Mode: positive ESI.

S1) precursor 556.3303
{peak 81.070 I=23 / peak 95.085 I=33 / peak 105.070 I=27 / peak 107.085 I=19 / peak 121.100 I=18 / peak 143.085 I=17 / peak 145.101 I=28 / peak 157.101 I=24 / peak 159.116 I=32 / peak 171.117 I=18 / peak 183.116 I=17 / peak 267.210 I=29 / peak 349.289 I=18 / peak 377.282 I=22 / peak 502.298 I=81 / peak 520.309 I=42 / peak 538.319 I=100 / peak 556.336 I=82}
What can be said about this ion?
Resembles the [M+H]+ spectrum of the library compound (CC(CCCNC(CCS)C(=O)O)C1CCC2C3C(O)CC4CC(O)CCC4(C)C3CC(O)C12C, m/z 512.3404); the precursor differs by +CO2. Likely C29H49NO7S, observed as [M+H]+. Treat the relationship as a lead only. RT 5.9 min.
Peak formulas, by exact mass: m/z 81.070 C6H9+; m/z 95.085 C7H11+; m/z 105.070 C8H9+; m/z 107.085 C8H11+; m/z 121.100 C9H13+; m/z 143.085 C11H11+; m/z 145.101 C11H13+; m/z 157.101 C12H13+; m/z 159.116 C12H15+; m/z 171.117 C13H15+; m/z 267.210 C20H27+; m/z 502.298 C29H44NO4S+ loss of 3 H2O; m/z 520.309 C29H46NO5S+ loss of 2 H2O; m/z 538.319 C29H48NO6S+ loss of H2O

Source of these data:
Species: Mus musculus
Instrument: Q Exactive
Study: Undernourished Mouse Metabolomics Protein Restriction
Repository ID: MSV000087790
